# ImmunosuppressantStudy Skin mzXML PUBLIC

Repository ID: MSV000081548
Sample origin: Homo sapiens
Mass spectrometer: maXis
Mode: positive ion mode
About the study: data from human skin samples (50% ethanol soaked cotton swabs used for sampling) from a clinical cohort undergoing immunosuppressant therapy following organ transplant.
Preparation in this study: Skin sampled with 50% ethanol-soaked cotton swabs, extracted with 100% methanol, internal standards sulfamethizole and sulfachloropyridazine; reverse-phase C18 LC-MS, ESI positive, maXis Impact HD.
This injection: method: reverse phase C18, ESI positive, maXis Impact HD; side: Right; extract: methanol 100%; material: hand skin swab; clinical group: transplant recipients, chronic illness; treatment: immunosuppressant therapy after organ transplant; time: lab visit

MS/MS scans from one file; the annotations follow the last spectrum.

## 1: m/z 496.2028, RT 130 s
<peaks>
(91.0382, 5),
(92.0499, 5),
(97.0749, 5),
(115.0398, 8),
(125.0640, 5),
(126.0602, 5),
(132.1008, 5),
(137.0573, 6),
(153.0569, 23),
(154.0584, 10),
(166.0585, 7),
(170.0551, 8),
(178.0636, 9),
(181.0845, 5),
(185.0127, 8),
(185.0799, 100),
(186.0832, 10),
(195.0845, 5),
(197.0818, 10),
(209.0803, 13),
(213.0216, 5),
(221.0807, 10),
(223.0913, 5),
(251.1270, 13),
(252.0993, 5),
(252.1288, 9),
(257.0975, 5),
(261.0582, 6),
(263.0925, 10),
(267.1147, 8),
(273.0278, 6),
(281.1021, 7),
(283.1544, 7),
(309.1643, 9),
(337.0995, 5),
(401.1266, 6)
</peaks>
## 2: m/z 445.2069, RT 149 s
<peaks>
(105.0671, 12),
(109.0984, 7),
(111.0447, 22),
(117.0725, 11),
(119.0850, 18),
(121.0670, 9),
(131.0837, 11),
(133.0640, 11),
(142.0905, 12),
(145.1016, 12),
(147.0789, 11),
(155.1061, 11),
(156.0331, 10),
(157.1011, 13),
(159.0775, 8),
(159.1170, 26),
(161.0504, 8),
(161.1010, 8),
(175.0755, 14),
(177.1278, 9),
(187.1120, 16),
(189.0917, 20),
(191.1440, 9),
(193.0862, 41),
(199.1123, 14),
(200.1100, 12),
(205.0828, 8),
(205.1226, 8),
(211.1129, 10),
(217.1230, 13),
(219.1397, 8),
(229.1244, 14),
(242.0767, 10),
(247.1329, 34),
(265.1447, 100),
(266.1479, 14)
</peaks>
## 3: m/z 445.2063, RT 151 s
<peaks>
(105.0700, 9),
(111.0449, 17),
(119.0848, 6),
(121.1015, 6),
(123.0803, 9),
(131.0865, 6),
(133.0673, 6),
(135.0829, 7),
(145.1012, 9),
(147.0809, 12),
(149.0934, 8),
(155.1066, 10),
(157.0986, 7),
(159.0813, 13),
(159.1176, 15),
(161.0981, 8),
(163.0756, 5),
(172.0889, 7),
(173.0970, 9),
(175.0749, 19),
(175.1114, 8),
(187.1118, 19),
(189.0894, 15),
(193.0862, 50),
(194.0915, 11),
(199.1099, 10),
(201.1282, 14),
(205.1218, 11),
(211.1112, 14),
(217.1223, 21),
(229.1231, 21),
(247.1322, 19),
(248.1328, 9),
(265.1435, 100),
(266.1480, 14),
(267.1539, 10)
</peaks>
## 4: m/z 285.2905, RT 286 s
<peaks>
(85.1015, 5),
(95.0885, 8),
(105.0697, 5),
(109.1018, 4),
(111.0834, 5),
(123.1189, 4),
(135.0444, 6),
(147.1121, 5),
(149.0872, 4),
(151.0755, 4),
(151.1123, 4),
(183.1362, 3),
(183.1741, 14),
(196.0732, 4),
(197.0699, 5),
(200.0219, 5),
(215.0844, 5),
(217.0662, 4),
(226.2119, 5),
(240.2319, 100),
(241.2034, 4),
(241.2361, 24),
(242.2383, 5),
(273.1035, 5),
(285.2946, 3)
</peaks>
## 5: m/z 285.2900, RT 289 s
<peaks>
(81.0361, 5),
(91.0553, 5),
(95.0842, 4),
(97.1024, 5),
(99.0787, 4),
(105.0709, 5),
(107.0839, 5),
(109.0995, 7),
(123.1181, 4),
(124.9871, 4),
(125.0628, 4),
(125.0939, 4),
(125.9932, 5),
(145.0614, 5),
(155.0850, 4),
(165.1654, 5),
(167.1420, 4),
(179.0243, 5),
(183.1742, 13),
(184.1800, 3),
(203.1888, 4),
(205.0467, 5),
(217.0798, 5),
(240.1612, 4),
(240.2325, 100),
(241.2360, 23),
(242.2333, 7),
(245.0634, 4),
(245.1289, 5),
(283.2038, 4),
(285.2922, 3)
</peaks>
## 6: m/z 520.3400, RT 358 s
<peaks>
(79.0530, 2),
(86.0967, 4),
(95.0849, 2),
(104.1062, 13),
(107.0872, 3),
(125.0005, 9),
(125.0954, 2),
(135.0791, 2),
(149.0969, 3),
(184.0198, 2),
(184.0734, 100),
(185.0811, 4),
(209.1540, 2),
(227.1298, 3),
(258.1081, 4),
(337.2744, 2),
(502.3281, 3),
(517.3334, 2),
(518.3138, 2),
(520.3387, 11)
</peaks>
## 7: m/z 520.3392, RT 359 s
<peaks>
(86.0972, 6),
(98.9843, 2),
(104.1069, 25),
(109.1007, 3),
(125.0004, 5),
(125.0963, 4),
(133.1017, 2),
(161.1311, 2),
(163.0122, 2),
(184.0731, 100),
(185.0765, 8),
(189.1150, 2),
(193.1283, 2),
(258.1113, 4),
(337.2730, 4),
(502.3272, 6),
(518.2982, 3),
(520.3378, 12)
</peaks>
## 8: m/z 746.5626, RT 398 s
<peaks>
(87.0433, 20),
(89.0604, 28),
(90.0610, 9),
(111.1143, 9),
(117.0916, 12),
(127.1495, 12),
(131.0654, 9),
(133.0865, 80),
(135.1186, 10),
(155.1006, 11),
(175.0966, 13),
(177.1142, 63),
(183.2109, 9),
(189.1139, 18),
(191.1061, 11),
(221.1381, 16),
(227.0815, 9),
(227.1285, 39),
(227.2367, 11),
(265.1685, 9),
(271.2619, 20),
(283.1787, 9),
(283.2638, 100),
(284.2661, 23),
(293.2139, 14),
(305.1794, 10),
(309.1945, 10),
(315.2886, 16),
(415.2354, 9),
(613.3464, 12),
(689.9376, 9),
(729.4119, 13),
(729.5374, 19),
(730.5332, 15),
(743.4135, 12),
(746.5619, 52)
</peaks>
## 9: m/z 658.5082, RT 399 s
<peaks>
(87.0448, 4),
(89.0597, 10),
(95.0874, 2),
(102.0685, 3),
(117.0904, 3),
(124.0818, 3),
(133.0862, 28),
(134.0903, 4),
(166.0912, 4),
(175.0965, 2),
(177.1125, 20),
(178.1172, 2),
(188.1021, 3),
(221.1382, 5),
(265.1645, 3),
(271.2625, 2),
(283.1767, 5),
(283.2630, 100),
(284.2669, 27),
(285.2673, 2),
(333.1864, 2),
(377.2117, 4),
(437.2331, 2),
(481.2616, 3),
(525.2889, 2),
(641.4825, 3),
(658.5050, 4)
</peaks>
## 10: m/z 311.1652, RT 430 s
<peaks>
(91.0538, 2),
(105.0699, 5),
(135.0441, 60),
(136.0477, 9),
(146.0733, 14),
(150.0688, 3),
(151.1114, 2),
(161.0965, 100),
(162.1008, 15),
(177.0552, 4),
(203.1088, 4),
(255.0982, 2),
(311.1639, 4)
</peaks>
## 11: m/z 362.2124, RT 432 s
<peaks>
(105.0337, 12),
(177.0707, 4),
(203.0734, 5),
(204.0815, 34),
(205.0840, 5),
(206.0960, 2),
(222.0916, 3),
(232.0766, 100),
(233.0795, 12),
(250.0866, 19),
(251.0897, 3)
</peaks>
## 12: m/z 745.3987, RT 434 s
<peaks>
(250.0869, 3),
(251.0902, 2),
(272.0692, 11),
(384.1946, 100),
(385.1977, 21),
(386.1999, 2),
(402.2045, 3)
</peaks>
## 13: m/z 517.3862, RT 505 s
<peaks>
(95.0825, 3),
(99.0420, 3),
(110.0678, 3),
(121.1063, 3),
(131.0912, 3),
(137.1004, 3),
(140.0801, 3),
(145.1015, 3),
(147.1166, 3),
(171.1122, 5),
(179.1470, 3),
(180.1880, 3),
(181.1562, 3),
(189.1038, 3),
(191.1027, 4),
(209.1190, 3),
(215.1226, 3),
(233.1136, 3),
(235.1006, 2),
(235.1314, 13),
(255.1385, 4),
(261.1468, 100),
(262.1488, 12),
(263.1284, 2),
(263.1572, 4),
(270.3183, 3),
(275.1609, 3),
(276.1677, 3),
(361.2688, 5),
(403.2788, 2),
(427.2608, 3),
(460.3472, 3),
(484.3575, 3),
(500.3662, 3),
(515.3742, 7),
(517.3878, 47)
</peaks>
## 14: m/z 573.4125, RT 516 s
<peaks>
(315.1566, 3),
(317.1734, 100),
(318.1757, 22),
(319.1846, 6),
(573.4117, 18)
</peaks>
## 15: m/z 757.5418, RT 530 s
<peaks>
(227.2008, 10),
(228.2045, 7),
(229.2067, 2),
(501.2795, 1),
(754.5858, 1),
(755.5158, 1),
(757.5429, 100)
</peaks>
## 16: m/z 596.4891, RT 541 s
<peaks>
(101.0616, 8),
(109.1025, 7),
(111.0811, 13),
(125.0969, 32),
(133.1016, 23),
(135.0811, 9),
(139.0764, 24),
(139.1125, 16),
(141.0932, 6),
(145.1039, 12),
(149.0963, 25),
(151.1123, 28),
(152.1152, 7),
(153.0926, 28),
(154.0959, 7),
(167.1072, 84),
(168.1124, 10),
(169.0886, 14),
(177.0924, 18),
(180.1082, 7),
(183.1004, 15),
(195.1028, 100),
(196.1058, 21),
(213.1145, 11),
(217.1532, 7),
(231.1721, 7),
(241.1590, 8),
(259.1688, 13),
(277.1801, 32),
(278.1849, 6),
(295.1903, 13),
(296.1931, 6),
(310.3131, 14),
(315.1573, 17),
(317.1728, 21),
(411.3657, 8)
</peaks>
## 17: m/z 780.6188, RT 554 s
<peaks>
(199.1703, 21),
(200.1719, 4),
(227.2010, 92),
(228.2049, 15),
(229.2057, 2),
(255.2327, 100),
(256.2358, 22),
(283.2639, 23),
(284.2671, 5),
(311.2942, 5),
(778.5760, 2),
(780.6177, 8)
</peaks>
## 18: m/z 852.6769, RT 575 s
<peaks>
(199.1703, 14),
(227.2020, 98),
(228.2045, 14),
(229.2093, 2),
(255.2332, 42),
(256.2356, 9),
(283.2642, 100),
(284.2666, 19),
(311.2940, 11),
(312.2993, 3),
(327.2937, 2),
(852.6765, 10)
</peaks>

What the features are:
1 (496.2028): Composition C20H34NO13+; not identified further.
Peak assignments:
  401.1266 = C14H25O13+ (loss of C6H9N)
  337.0995 = C9H21O13+
  283.1544 = C15H23O5+
  263.0925 = C14H15O5+
  257.0975 = C19H13O+
  251.1270 = C14H19O4+
  221.0807 = C12H13O4+
  209.0803 = C11H13O4+
  197.0818 = C10H13O4+
  185.0799 = C9H13O4+
  153.0569 = C11H7N+•
  115.0398 = C5H7O3+
  91.0382 = C3H7O3+
2 (445.2069): C21H32O10, [M+H]+: CC(C=CC1(O)C2(C)COC1(C)CC(OC1OC(CO)C(O)C(O)C1O)C2)=CC(=O)O or an isomer (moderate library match).
Peak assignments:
  265.1447 = C15H21O4+
  247.1329 = C15H19O3+
  217.1230 = C14H17O2+
  211.1129 = C15H15O+
  205.1226 = C13H17O2+
  199.1123 = C14H15O+
  193.0862 = C11H13O3+
  189.0917 = C12H13O2+
  187.1120 = C13H15O+
  175.0755 = C11H11O2+
  159.1170 = C12H15+
  157.1011 = C12H13+
  145.1016 = C11H13+
  133.0640 = C9H9O+
  119.0850 = C9H11+
  111.0447 = C6H7O2+
3 (445.2063): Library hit: CC(C=CC1(O)C2(C)COC1(C)CC(OC1OC(CO)C(O)C(O)C1O)C2)=CC(=O)O; C21H32O10; [M+H]+. Stereochemistry is not determined.
Peak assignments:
  265.1435 = C15H21O4+
  247.1322 = C15H19O3+
  229.1231 = C15H17O2+
  217.1223 = C14H17O2+
  211.1112 = C15H15O+
  205.1218 = C13H17O2+
  201.1282 = C14H17O+
  193.0862 = C11H13O3+
  187.1118 = C13H15O+
  175.0749 = C11H11O2+
  173.0970 = C12H13O+
  159.1176 = C12H15+
  159.0813 = C11H11O+
  147.0809 = C10H11O+
  145.1012 = C11H13+
  131.0865 = C10H11+
  123.0803 = C8H11O+
  121.1015 = C9H13+
  119.0848 = C9H11+
  111.0449 = C6H7O2+
  105.0700 = C8H9+
4 (285.2905): C17H37N2O+; most likely C17H36N2O as [M+H]+. No structure assigned.
Peak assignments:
  240.2319 = C15H30NO+ (loss of C2H7N)
  183.1741 = C12H23O+
  151.1123 = C10H15O+
  105.0697 = C8H9+
  85.1015 = C6H13+
Possible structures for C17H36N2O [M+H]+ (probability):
  0.13 N-[3-(Dimethylamino)propyl]dodecanamide, CCCCCCCCCCCC(=O)NCCCN(C)C
  0.04 N-[2-(dimethylamino)ethyl]tridecanamide, CCCCCCCCCCCCC(=O)NCCN(C)C
  0.83 not listed
5 (285.2900): C17H37N2O+; most likely C17H36N2O as [M+H]+. No structure assigned.
Peak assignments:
  285.2922 = C17H37N2O+ (precursor)
  240.2325 = C15H30NO+ (loss of C2H7N)
  183.1742 = C12H23O+
  105.0709 = C8H9+
  91.0553 = C7H7+
Possible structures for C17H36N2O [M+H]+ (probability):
  0.15 N-[2-(dimethylamino)ethyl]tridecanamide, CCCCCCCCCCCCC(=O)NCCN(C)C
  0.10 N-[3-(Dimethylamino)propyl]dodecanamide, CCCCCCCCCCCC(=O)NCCCN(C)C
  0.04 N-[3-(ethylamino)propyl]dodecanamide, CCCCCCCCCCCC(=O)NCCCNCC
  0.71 not listed
6 (520.3400): Fragments are those of a lysophosphatidylcholine. Mass fits LPC 18:2, C26H50NO7P, as [M+H]+.
Peak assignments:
  520.3387 = C26H51NO7P+ (precursor)
  184.0734 = C5H15NO4P+
  125.0005 = C2H6O4P+
  104.1062 = C5H14NO+
7 (520.3392): [M+H]+ of LPC 18:2, C26H50NO7P (rule-based lipid annotation).
Peak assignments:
  502.3272 = C26H49NO6P+ (loss of H2O)
  337.2730 = C21H37O3+
  184.0731 = C5H15NO4P+
  125.0963 = C8H13O+
  125.0004 = C2H6O4P+
  104.1069 = C5H14NO+
  86.0972 = C5H12N+
8 (746.5626): Composition C37H80NO13+; not identified further.
Peak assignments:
  746.5619 = C37H80NO13+ (precursor)
  730.5332 = C36H76NO13+ (loss of CH4)
  729.5374 = C37H77O13+ (loss of NH3)
  315.2886 = C19H39O3+
  305.1794 = C21H23NO+•
  293.2139 = C21H27N+•
  283.2638 = C18H35O2+
  271.2619 = C17H35O2+
  227.2367 = C15H31O+
  227.1285 = C12H19O4+
  221.1381 = C10H21O5+
  191.1061 = C12H15O2+
  189.1139 = C12H15NO+•
  183.2109 = C13H27+
  177.1142 = C11H15NO+•
  175.0966 = C8H15O4+
  133.0865 = C6H13O3+
  117.0916 = C6H13O2+
  89.0604 = C4H9O2+
  87.0433 = C4H7O2+
9 (658.5082): C33H72NO11+; most likely C33H68O11 as [M+NH4]+. No structure assigned. Likely class: Organooxygen compounds.
Peak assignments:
  658.5050 = C33H72NO11+ (precursor)
  283.2630 = C18H35O2+
  283.1767 = C12H27O7+
  221.1382 = C10H21O5+
  177.1125 = C8H17O4+
  133.0862 = C6H13O3+
  89.0597 = C4H9O2+
Possible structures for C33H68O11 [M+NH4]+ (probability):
  0.49 C13-Alcohol-10-ethoxylate, CCCCCCCCCCCCCOCCOCCOCCOCCOCCOCCOCCOCCOCCOCCO
  0.06 CC(C)CCCCCCCCCCOCCOCCOCCOCCOCCOCCOCCOCCOCCOCCO
  0.45 not listed
10 (311.1652): Putatively Avobenzone (C20H22O3, [M+H]+): COc1ccc(C(=O)CC(=O)c2ccc(C(C)(C)C)cc2)cc1.
Peak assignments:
  311.1639 = C20H23O3+ (precursor)
  177.0552 = C10H9O3+ (piece *C(=O)CC(=O)c1ccc(OC)cc1)
  161.0965 = C11H13O+ (piece *C(=O)c1ccc(C(C)(C)C)cc1)
  151.1114 = C10H15O+
  146.0733 = C10H10O+•
  135.0441 = C8H7O2+ methylenedioxybenzyl or methoxybenzoyl
  105.0699 = C8H9+
  91.0538 = C7H7+
11 (362.2124): C24H27NO2, seen as [M+H]+. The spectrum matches Octocrylene, CCCCC(CC)COC(=O)C(C#N)=C(c1ccccc1)c1ccccc1 (MSI level 2).
Peak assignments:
  250.0866 = C16H12NO2+ (piece *OC(=O)C(C#N)=C(c1ccccc1)c1ccccc1)
  232.0766 = C16H10NO+ (piece *C(=O)C(C#N)=C(c1ccccc1)c1ccccc1)
  206.0960 = C15H12N+ (piece *C(C#N)=C(c1ccccc1)c1ccccc1)
  204.0815 = C15H10N+ (piece *C(C#N)=C(c1ccccc1)c1ccccc1)
  177.0707 = C14H9+
  105.0337 = C7H5O+
12 (745.3987): Composition C48H54N2NaO4+; not identified further.
13 (517.3862): C30H54NaO5+; most likely C30H54O5 as [M+Na]+. No structure assigned.
Peak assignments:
  517.3878 = C30H54NaO5+ (precursor)
  261.1468 = C14H22NaO3+
14 (573.4125): C33H58NaO6+; most likely C33H58O6 as [M+Na]+. No structure assigned.
Peak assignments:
  573.4117 = C33H58NaO6+ (precursor)
  317.1734 = C17H26NaO4+
15 (757.5418): C40H78NaO11+; most likely C40H78O11 as [M+Na]+. No structure assigned. Likely class: Glycerolipids. This ion alone may not settle the call.
Peak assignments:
  757.5429 = C40H78NaO11+ (precursor)
  227.2008 = C14H27O2+
16 (596.4891): C35H66NO6+; most likely C35H62O6 as [M+NH4]+. No structure assigned.
Peak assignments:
  317.1728 = C19H25O4+
  295.1903 = C17H27O4+
  277.1801 = C17H25O3+
  259.1688 = C17H23O2+
  241.1590 = C17H21O+
  213.1145 = C14H15NO+•
  195.1028 = C11H15O3+
  169.0886 = C12H11N+•
  167.1072 = C10H15O2+
  151.1123 = C10H15O+
  149.0963 = C10H13O+
  139.1125 = C9H15O+
  139.0764 = C8H11O2+
  135.0811 = C9H11O+
  133.1016 = C10H13+
  125.0969 = C8H13O+
  111.0811 = C7H11O+
17 (780.6188): C42H86NO11+; most likely C42H82O11 as [M+NH4]+. No structure assigned.
Peak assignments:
  780.6177 = C42H86NO11+ (precursor)
  311.2942 = C20H39O2+
  283.2639 = C18H35O2+
  255.2327 = C16H31O2+
  227.2010 = C14H27O2+
  199.1703 = C12H23O2+
Possible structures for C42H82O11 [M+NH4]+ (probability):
  0.21 CCCCCCCCCCCCCC(=O)OCCOCCOCCOCCOCCOCCOCCOCCOC(=O)CCCCCCCCCCC (in silico)
  0.79 not listed
18 (852.6769): C46H94NO12+; most likely C46H90O12 as [M+NH4]+. No structure assigned. Likely class: Glycerolipids.
Peak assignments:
  852.6765 = C46H94NO12+ (precursor)
  311.2940 = C20H39O2+
  283.2642 = C18H35O2+
  255.2332 = C16H31O2+
  227.2020 = C14H27O2+
  199.1703 = C12H23O2+
Possible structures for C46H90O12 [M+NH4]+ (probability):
  0.48 CCCCCCCCCCCCCCCC(=O)OCCOCCOCCOCCOCCOCCOCCOCCOCCOC(=O)CCCCCCCCCCC
  0.06 CCCCCCCCCCCCCC(=O)OCCOCCOCCOCCOCCOCCOCCOCCOCCOC(=O)CCCCCCCCCCCCC (in silico)
  0.46 not listed
